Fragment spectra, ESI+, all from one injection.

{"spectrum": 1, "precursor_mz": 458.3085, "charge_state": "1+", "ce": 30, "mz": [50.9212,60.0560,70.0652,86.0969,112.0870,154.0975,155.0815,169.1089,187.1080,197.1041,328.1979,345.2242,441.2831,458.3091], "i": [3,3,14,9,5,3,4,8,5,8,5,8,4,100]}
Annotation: C20H40N7O5+; most likely C20H39N7O5 as [M+H]+. No structure assigned. (p = 0.91). RT = 412 s.
Fragment ions: 458.3091 = precursor | 441.2831 = C20H37N6O5+ loss of NH3 | 345.2242 = C14H29N6O4+ | 328.1979 = C14H26N5O4+ | 197.1041 = C8H13N4O2+ | 187.1080 = C8H15N2O3+ | 169.1089 = C7H13N4O+ | 155.0815 = C7H11N2O2+ | 154.0975 = C7H12N3O+ | 112.0870 = C5H10N3+ | 86.0969 = C5H12N+ | 70.0652 = C4H8N+

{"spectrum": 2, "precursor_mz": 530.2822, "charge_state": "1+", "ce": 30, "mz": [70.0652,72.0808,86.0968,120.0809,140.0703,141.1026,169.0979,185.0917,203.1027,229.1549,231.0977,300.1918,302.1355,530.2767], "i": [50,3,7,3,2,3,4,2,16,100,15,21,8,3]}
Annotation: C23H40N5O9+; most likely C23H39N5O9 as [M+H]+. No structure assigned. Likely class: Polypeptides. (p = 0.98). RT = 412 s.
Fragment ions: 530.2767 = precursor | 302.1355 = C12H20N3O6+ | 300.1918 = C14H26N3O4+ | 231.0977 = C9H15N2O5+ | 229.1549 = C11H21N2O3+ | 203.1027 = C8H15N2O4+ | 86.0968 = C5H12N+ | 70.0652 = C4H8N+

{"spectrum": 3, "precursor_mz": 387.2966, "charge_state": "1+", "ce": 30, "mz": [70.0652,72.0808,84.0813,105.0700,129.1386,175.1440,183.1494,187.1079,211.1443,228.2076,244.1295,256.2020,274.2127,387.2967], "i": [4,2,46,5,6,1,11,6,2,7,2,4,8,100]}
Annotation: C19H39N4O4+; most likely C19H38N4O4 as [M+H]+. No structure assigned. Likely class: Carboxylic acids and derivatives. (p = 0.96). RT = 403 s.
Fragment ions: 387.2967 = precursor | 274.2127 = C13H28N3O3+ | 256.2020 = C13H26N3O2+ | 244.1295 = C10H18N3O4+ | 228.2076 = C12H26N3O+ | 211.1443 = C11H19N2O2+ | 187.1079 = C8H15N2O3+ | 183.1494 = C10H19N2O+ | 129.1386 = C7H17N2+ | 105.0700 = C8H9+ | 84.0813 = C5H10N+ | 72.0808 = C4H10N+ | 70.0652 = C4H8N+

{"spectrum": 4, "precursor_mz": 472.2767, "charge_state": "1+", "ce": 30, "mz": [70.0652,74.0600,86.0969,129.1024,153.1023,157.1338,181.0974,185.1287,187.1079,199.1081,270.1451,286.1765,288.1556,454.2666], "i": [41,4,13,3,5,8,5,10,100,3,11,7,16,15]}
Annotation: C21H38N5O7+; most likely C21H37N5O7 as [M+H]+. No structure assigned. Likely class: Polypeptides. (p = 0.92). RT = 396 s.
Fragment ions: 454.2666 = C21H36N5O6+ loss of H2O | 288.1556 = C12H22N3O5+ | 286.1765 = C13H24N3O4+ | 270.1451 = C12H20N3O4+ | 187.1079 = C8H15N2O3+ | 185.1287 = C9H17N2O2+ | 181.0974 = C9H13N2O2+ | 157.1338 = C8H17N2O+ | 153.1023 = C8H13N2O+ | 86.0969 = C5H12N+ | 74.0600 = C3H8NO+ | 70.0652 = C4H8N+
Structure candidates for C21H37N5O7 [M+H]+, most likely first: CC(C)CC(N)C(=O)NC(C)C(=O)NC(C(=O)N1CCCC1C(=O)NC(C)C(=O)O)C(C)O (in silico), p=8% | CCC(C)C(N)C(=O)NC(C)C(=O)NC(C(=O)N1CCCC1C(=O)NC(C)C(=O)O)C(C)O (in silico), p=3% | something else, p=89%

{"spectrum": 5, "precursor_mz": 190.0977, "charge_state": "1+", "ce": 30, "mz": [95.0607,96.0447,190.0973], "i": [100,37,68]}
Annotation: The ion is C10H12N3O+. (p = 0.99). RT = 414 s.
Fragment ions: 190.0973 = precursor | 96.0447 = C5H6NO+ loss of C5H6N2 | 95.0607 = C5H7N2+ loss of C5H5NO

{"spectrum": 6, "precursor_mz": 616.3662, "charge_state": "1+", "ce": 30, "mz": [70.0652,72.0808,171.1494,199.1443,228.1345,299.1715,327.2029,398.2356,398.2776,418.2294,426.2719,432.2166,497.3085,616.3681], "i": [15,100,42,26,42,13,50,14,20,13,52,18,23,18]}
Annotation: C27H50N7O9+; most likely C27H49N7O9 as [M+H]+. No structure assigned. (p = 0.95). RT = 400 s.
Fragment ions: 616.3681 = precursor | 497.3085 = C23H41N6O6+ | 426.2719 = C20H36N5O5+ | 418.2294 = C17H32N5O7+ | 398.2356 = C13H32N7O7+ | 327.2029 = C15H27N4O4+ | 299.1715 = C13H23N4O4+ | 228.1345 = C10H18N3O3+ | 199.1443 = C10H19N2O2+ | 171.1494 = C9H19N2O+ | 72.0808 = C4H10N+ | 70.0652 = C4H8N+
Structure candidates for C27H49N7O9 [M+H]+, most likely first: CC(NC(=O)C(NC(=O)CNC(=O)C(C)NC(=O)C(NC(=O)C(N)C(C)C)C(C)C)C(C)C)C(=O)NC(C(=O)O)C(C)O (in silico), p=11% | something else, p=89%

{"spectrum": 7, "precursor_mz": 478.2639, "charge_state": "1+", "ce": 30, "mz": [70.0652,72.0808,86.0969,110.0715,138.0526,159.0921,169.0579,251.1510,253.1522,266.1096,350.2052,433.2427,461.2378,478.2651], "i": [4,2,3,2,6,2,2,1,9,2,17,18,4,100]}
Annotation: C21H37N5NaO6+; most likely C21H37N5O6 as [M+Na]+. No structure assigned. (p = 0.98). RT = 403 s.
Fragment ions: 478.2651 = precursor | 461.2378 = C21H34N4NaO6+ loss of NH3 | 433.2427 = C20H34N4NaO5+ loss of CH3NO | 350.2052 = C16H29N3NaO4+ | 266.1096 = C7H16N5O6+ | 253.1522 = C11H22N2NaO3+ | 251.1510 = C12H19N4O2+ | 169.0579 = C5H10N2NaO3+ | 159.0921 = C10H11N2+ | 138.0526 = C5H9NNaO2+ | 110.0715 = C5H8N3+ | 86.0969 = C5H12N+ | 72.0808 = C4H10N+ | 70.0652 = C4H8N+

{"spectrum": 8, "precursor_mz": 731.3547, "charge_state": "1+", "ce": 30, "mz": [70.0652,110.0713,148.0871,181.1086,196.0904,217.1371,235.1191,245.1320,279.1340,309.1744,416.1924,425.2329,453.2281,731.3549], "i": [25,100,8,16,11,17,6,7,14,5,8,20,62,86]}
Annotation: C34H51N8O8S+; most likely C34H50N8O8S as [M+H]+. No structure assigned. Likely class: Carboxylic acids and derivatives. (p = 0.97). RT = 404 s.
Fragment ions: 731.3549 = precursor | 309.1744 = C15H25N4OS+ | 235.1191 = C11H15N4O2+ | 217.1371 = C10H21N2OS+ | 196.0904 = C9H14N3S+ | 181.1086 = C8H13N4O+ | 148.0871 = C8H10N3+ | 110.0713 = C5H8N3+ | 70.0652 = C4H8N+

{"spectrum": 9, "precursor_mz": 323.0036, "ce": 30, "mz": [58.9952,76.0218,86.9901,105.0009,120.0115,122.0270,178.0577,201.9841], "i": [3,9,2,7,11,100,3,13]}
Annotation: Not annotated. RT = 410 s

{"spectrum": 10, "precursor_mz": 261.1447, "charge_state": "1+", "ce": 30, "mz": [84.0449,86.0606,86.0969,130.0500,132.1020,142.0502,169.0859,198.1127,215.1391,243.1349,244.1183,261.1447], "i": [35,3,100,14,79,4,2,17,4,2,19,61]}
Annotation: Level 2: gamma-Glutamylleucine | C11H20N2O5 | [M+H]+ | CC(C)CC(N=C(O)CCC(N)C(=O)O)C(=O)O No standard was run, so an isomer is possible. (Organic acids and derivatives / Carboxylic acids and derivatives). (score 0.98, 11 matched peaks). RT = 404 s.
Fragment ions: 261.1447 = precursor | 244.1183 = C11H18NO5+ loss of NH3 | 243.1349 = C11H19N2O4+ loss of H2O | 198.1127 = C10H16NO3+ loss of CH5NO2 | 169.0859 = C9H13O3+ loss of C2H8N2O2 | 142.0502 = C6H8NO3+ | 132.1020 = C6H14NO2+ | 130.0500 = C5H8NO3+ | 86.0969 = C5H12N+ | 86.0606 = C4H8NO+ | 84.0449 = C4H6NO+

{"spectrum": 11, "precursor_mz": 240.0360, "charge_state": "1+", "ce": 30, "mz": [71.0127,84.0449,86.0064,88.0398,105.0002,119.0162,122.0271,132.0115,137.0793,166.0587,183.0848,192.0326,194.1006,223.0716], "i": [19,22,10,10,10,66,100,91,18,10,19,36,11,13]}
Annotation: C7H14NO4S2+; most likely C7H13NO4S2 as [M+H]+. No structure assigned. Likely class: Carboxylic acids and derivatives. (p = 0.94). RT = 414 s.
Fragment ions: 192.0326 = C6H10NO4S+ loss of CH4S | 132.0115 = C4H6NO2S+ | 122.0271 = C3H8NO2S+ | 119.0162 = C4H7O2S+ | 105.0002 = C3H5O2S+ | 88.0398 = C3H6NO2+ | 86.0064 = C3H4NS+ | 84.0449 = C4H6NO+ | 71.0127 = C3H3O2+
Structure candidates for C7H13NO4S2 [M+H]+, most likely first: CSC(CC(=O)O)SCC(N)C(=O)O (in silico), p=21% | something else, p=79%

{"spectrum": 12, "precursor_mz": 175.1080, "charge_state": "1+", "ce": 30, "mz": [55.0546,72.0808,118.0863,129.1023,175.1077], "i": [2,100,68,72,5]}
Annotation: Putatively Gly-Val (C7H14N2O3, [M+H]+): CC(C)C(N=C(O)CN)C(=O)O The spectrum does not separate it from CC(CC(N)=O)NC(C)C(=O)O. Compound class: Carboxylic acids and derivatives. RT = 399 s.
Fragment ions: 175.1077 = precursor | 129.1023 = C6H13N2O+ loss of CH2O2 | 118.0863 = C5H12NO2+ loss of C2H3NO | 72.0808 = C4H10N+ | 55.0546 = C4H7+

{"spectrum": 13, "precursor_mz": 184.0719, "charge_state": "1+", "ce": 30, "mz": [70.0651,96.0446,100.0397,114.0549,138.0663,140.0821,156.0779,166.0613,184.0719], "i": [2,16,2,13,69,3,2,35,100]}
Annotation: C7H10N3O3+; most likely C7H9N3O3 as [M+H]+. No structure assigned. (p = 0.96). RT = 400 s.
Fragment ions: 184.0719 = precursor | 166.0613 = C7H8N3O2+ loss of H2O | 140.0821 = C6H10N3O+ loss of CO2 | 138.0663 = C6H8N3O+ loss of CH2O2 | 114.0549 = C5H8NO2+ loss of C2H2N2O | 96.0446 = C5H6NO+ loss of C2H4N2O2

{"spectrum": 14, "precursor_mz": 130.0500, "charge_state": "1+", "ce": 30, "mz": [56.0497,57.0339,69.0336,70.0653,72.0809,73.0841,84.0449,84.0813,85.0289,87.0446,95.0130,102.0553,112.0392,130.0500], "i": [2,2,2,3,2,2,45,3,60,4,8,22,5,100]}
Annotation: The ion is C5H8NO3+. May be an in-source fragment. (p = 0.99). RT = 401 s.
Fragment ions: 130.0500 = precursor | 112.0392 = C5H6NO2+ loss of H2O | 102.0553 = C4H8NO2+ loss of CO | 95.0130 = C5H3O2+ loss of H2O + NH3 | 87.0446 = C4H7O2+ loss of HNCO | 85.0289 = C4H5O2+ loss of CH3NO | 84.0449 = C4H6NO+ loss of CH2O2 | 69.0336 = C4H5O+ loss of CH3NO2

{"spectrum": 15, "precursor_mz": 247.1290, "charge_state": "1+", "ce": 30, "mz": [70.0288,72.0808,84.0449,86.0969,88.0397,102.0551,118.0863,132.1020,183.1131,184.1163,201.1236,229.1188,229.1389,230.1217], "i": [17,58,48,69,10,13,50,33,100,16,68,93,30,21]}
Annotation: The ion is C10H19N2O5+. Likely class: Carboxylic acids and derivatives. (p = 1.00). RT = 415 s.
Fragment ions: 229.1188 = C10H17N2O4+ loss of H2O | 201.1236 = C9H17N2O3+ loss of CH2O2 | 183.1131 = C9H15N2O2+ loss of CH2O2 + H2O | 132.1020 = C6H14NO2+ | 118.0863 = C5H12NO2+ | 102.0551 = C4H8NO2+ | 88.0397 = C3H6NO2+ | 86.0969 = C5H12N+ | 84.0449 = C4H6NO+ | 72.0808 = C4H10N+ | 70.0288 = C3H4NO+

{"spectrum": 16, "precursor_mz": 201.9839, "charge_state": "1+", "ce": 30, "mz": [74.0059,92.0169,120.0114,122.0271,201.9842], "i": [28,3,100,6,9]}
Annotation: [M+H]+ of Cysteine-S-sulfate (C3H7NO5S2); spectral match. NC(CSS(=O)(=O)O)C(=O)O. Class: Organic acids and derivatives > Carboxylic acids and derivatives. RT = 410 s.
Fragment ions: 201.9842 = precursor | 122.0271 = C3H8NO2S+ loss of SO3 | 120.0114 = C3H6NO2S+ loss of H2O3S | 92.0169 = C2H6NOS+ | 74.0059 = C2H4NS+

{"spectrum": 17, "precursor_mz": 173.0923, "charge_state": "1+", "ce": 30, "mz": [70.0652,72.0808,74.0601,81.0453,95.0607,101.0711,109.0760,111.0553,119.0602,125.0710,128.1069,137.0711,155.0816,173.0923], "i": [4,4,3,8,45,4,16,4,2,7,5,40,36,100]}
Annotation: The ion is C7H13N2O3+. (p = 1.00). RT = 396 s.
Fragment ions: 173.0923 = precursor | 155.0816 = C7H11N2O2+ loss of H2O | 137.0711 = C7H9N2O+ loss of 2 H2O | 125.0710 = C6H9N2O+ loss of CH4O2 | 119.0602 = C7H7N2+ loss of 3 H2O | 111.0553 = C5H7N2O+ loss of C2H6O2 | 109.0760 = C6H9N2+ loss of CH2O2 + H2O | 101.0711 = C4H9N2O+ loss of C3H4O2 | 95.0607 = C5H7N2+ loss of C2H6O3 | 81.0453 = C4H5N2+ loss of C3H8O3 | 74.0601 = C3H8NO+ loss of C4H5NO2 | 72.0808 = C4H10N+ | 70.0652 = C4H8N+

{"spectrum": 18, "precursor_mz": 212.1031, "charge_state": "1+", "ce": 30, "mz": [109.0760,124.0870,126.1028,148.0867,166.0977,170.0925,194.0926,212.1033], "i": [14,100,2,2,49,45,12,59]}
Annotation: C9H13N3O3, [M+H]+: N-Acetyl-3-methylhistidine or an isomer (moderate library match). c1ncc(CC(NC(C)=O)C(=O)O)n1C. (Organic acids and derivatives > Carboxylic acids and derivatives). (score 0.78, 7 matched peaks). RT = 411 s.
Fragment ions: 212.1033 = precursor | 194.0926 = C9H12N3O2+ loss of H2O | 170.0925 = C7H12N3O2+ loss of C2H2O | 166.0977 = C8H12N3O+ loss of CH2O2 | 148.0867 = C8H10N3+ loss of CH2O2 + H2O | 126.1028 = C6H12N3+ loss of C3H2O3 | 124.0870 = C6H10N3+ loss of C3H4O3 | 109.0760 = C6H9N2+

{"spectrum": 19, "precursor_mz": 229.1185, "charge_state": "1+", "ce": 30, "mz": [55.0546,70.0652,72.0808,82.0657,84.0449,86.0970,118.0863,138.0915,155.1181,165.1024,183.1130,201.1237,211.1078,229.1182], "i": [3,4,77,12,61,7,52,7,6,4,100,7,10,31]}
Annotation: The ion is C10H17N2O4+. Likely class: Carboxylic acids and derivatives. (p = 1.00). RT = 412 s.
Fragment ions: 229.1182 = precursor | 211.1078 = C10H15N2O3+ loss of H2O | 201.1237 = C9H17N2O3+ loss of CO | 183.1130 = C9H15N2O2+ loss of CH2O2 | 155.1181 = C8H15N2O+ loss of C2H2O3 | 138.0915 = C8H12NO+ loss of C2H5NO3 | 118.0863 = C5H12NO2+ | 86.0970 = C5H12N+ | 84.0449 = C4H6NO+ | 82.0657 = C5H8N+ | 72.0808 = C4H10N+ | 70.0652 = C4H8N+

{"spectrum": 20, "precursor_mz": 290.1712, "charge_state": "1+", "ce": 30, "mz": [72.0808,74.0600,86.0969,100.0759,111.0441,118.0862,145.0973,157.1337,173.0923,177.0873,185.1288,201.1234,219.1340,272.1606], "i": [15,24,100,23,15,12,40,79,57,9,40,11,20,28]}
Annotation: C12H24N3O5+; most likely C12H23N3O5 as [M+H]+. No structure assigned. Likely class: Polypeptides. (p = 1.00). RT = 404 s.
Fragment ions: 272.1606 = C12H22N3O4+ loss of H2O | 219.1340 = C9H19N2O4+ loss of C3H5NO | 201.1234 = C9H17N2O3+ loss of C3H7NO2 | 185.1288 = C9H17N2O2+ | 177.0873 = C6H13N2O4+ | 173.0923 = C7H13N2O3+ | 157.1337 = C8H17N2O+ | 145.0973 = C6H13N2O2+ | 118.0862 = C5H12NO2+ | 111.0441 = C6H7O2+ | 100.0759 = C5H10NO+ | 86.0969 = C5H12N+ | 74.0600 = C3H8NO+ | 72.0808 = C4H10N+

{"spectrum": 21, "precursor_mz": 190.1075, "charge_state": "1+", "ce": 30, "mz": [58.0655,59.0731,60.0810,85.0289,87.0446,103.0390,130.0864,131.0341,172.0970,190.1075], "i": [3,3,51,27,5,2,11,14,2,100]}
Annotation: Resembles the [M+H]+ spectrum of Carnitine (C[N+](C)(C)CC(O)CC(=O)[O-], m/z 162.1125); the precursor differs by +CO. 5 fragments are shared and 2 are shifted. That gives C8H15NO4 ([M+H]+). The scaffold is a hypothesis. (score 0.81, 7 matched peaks). RT = 396 s.
Fragment ions: 190.1075 = precursor | 131.0341 = C5H7O4+ loss of C3H9N | 130.0864 = C6H12NO2+ loss of C2H4O2 | 103.0390 = C4H7O3+ loss of C4H9NO | 85.0289 = C4H5O2+ | 60.0810 = C3H10N+ | 58.0655 = C3H8N+

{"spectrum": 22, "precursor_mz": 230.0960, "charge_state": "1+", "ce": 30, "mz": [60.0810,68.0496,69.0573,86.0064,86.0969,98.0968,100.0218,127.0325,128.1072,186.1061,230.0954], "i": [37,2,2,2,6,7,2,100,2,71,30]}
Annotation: C9H16N3O2S, seen as [M]+. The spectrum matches Ergothioneine, c1[nH]c(=S)[nH]c1CC(C(=O)O)[N+](C)(C)C (MSI level 2). Belongs to Organic acids and derivatives / Carboxylic acids and derivatives. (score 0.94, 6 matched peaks). RT = 403 s.
Fragment ions: 230.0954 = precursor | 186.1061 = C8H16N3S+ loss of CO2 | 127.0325 = C5H7N2S+ | 86.0064 = C3H4NS+ | 60.0810 = C3H10N+ protonated trimethylamine

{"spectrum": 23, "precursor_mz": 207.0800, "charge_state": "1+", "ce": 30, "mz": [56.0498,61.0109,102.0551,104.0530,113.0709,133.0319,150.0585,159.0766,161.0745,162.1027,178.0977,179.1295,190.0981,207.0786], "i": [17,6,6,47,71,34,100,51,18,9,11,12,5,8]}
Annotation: Glycyl-dl-methionine, C7H14N2O3S, [M+H]+, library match (level 2). SMILES NCC(=O)NC(CCSC)C(=O)O. (Organic acids and derivatives / Carboxylic acids and derivatives). RT = 399 s.
Fragment ions: 207.0786 = precursor | 161.0745 = C6H13N2OS+ loss of CH2O2 | 159.0766 = C6H11N2O3+ loss of CH4S | 150.0585 = C5H12NO2S+ from *NC(CCSC)C(=O)O | 133.0319 = C5H9O2S+ from *C(CCSC)C(=O)O | 113.0709 = C5H9N2O+ loss of C2H6O2S | 104.0530 = C4H10NS+ | 102.0551 = C4H8NO2+ | 61.0109 = C2H5S+ | 56.0498 = C3H6N+

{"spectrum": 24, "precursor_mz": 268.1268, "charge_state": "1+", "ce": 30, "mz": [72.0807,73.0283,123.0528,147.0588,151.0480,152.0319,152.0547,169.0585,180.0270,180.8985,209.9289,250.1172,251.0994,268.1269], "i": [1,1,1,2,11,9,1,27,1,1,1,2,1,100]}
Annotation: C10H19N3NaO4+; most likely C10H19N3O4 as [M+Na]+. No structure assigned. Likely class: Carboxylic acids and derivatives. (p = 0.96). RT = 415 s.
Fragment ions: 268.1269 = precursor | 250.1172 = C10H17N3NaO3+ loss of H2O | 169.0585 = C5H10N2NaO3+ loss of C5H9NO | 152.0319 = C5H7NNaO3+ | 151.0480 = C5H8N2NaO2+ | 73.0283 = C3H5O2+
Structure candidates for C10H19N3O4 [M+Na]+, most likely first: H-Val-Gln-OH, CC(C)C(N)C(=O)NC(CCC(N)=O)C(=O)O, p=29% | Glutaminyl-Valine, CC(C)C(NC(=O)C(N)CCC(N)=O)C(=O)O, p=6% | something else, p=65%

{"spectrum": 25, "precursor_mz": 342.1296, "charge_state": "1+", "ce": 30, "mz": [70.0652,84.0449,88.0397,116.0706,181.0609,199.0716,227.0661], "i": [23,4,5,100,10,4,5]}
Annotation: C14H20N3O7+; most likely C14H19N3O7 as [M+H]+. No structure assigned. (p = 0.91). RT = 411 s.
Fragment ions: 227.0661 = C9H11N2O5+ | 181.0609 = C8H9N2O3+ | 116.0706 = C5H10NO2+ | 88.0397 = C3H6NO2+ | 84.0449 = C4H6NO+ | 70.0652 = C4H8N+
Structure candidates, most likely first: O=C(O)CC(NC(=O)C1CCC(=O)N1)C(=O)N1CCCC1C(=O)O as [M+H]+ (in silico), p=21% | Glu-Asp-Pro, NC(CCC(=O)O)C(=O)NC(CC(=O)O)C(=O)N1CCCC1C(=O)O as [M+H-H2O]+, p=3% | something else, p=76%

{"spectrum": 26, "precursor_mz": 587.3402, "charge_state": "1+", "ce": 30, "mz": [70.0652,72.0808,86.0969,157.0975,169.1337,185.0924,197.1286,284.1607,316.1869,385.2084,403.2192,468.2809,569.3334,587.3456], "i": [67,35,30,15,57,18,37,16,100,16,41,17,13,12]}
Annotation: C26H47N6O9+; most likely C26H46N6O9 as [M+H]+. No structure assigned. Likely class: Polypeptides. (p = 0.99). RT = 398 s.
Fragment ions: 587.3456 = precursor | 468.2809 = C22H38N5O6+ | 403.2192 = C17H31N4O7+ | 385.2084 = C17H29N4O6+ | 316.1869 = C14H26N3O5+ | 284.1607 = C13H22N3O4+ | 197.1286 = C10H17N2O2+ | 185.0924 = C8H13N2O3+ | 169.1337 = C9H17N2O+ | 157.0975 = C7H13N2O2+ | 86.0969 = C5H12N+ | 72.0808 = C4H10N+ | 70.0652 = C4H8N+

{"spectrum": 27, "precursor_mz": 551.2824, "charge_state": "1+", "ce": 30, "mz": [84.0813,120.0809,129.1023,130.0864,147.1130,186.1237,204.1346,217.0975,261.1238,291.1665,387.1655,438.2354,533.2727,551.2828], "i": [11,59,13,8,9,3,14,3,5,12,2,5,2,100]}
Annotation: C25H39N6O8+; most likely C25H38N6O8 as [M+H]+. No structure assigned. Likely class: Polypeptides. (p = 0.98). RT = 401 s.
Fragment ions: 551.2828 = precursor | 438.2354 = C20H32N5O6+ | 291.1665 = C11H23N4O5+ | 261.1238 = C14H17N2O3+ | 217.0975 = C12H13N2O2+ | 204.1346 = C8H18N3O3+ | 186.1237 = C8H16N3O2+ | 147.1130 = C6H15N2O2+ | 130.0864 = C6H12NO2+ | 129.1023 = C6H13N2O+ | 120.0809 = C8H10N+ | 84.0813 = C5H10N+
Structure candidates for C25H38N6O8 [M+H]+, most likely first: CC(=O)NC(C)C(=O)NC(Cc1ccccc1)C(=O)NC(CO)C(=O)NCC(=O)NC(CCCCN)C(=O)O (in silico), p=21% | something else, p=79%

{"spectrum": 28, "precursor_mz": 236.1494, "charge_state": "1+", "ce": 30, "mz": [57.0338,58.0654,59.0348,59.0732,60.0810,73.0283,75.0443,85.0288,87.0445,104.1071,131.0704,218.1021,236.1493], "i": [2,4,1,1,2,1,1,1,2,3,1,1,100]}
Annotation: The ion is C10H22NO5+. Likely class: Carboxylic acids and derivatives. (p = 0.99). RT = 407 s.
Fragment ions: 236.1493 = precursor | 131.0704 = C6H11O3+ | 104.1071 = C5H14NO+ | 87.0445 = C4H7O2+ | 85.0288 = C4H5O2+ | 75.0443 = C3H7O2+ | 73.0283 = C3H5O2+ | 60.0810 = C3H10N+ | 58.0654 = C3H8N+ | 57.0338 = C3H5O+

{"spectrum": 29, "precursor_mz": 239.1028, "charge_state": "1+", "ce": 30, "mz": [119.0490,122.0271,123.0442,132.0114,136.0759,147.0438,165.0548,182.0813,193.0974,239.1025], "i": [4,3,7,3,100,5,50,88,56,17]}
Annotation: C11H14N2O4, seen as [M+H]+. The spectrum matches Gly-Tyr, NCC(O)=NC(Cc1ccc(O)cc1)C(=O)O (MSI level 2). Class: Organic acids and derivatives / Carboxylic acids and derivatives. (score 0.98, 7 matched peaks). RT = 414 s.
Fragment ions: 239.1025 = precursor | 193.0974 = C10H13N2O2+ loss of CH2O2 | 182.0813 = C9H12NO3+ loss of C2H3NO | 165.0548 = C9H9O3+ from *C(Cc1ccc(O)cc1)C(=O)O | 147.0438 = C9H7O2+ loss of C2H8N2O2 | 136.0759 = C8H10NO+ tyrosine immonium | 123.0442 = C7H7O2+ | 119.0490 = C8H7O+

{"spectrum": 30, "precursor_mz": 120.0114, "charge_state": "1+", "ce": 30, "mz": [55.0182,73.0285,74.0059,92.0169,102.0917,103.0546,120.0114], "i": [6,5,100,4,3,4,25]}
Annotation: The ion is C3H6NO2S+. Likely class: Carboxylic acids and derivatives. May be an in-source fragment. (p = 1.00). RT = 410 s.
Fragment ions: 120.0114 = precursor | 92.0169 = C2H6NOS+ loss of CO | 74.0059 = C2H4NS+ loss of CH2O2 | 73.0285 = C3H5O2+ loss of HNS | 55.0182 = C3H3O+ loss of H3NOS

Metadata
MS platform: Thermo Q Exactive HF hybrid Orbitrap
Preparation in this study: Intestinal content lysed in acetonitrile/methanol/ammonium bicarbonate, protein precipitated with methanol, MTBE liquid-liquid extraction, hydrophilic phase analysed by HILIC ( XBridge BEH Amide) on Q Exactive HF, positive mode.
Run type: pooled QC
Sample: material: Feces; chromatography: HILIC; XBridge BEH Amide (100 x 2.1mm,2.5um)
Study: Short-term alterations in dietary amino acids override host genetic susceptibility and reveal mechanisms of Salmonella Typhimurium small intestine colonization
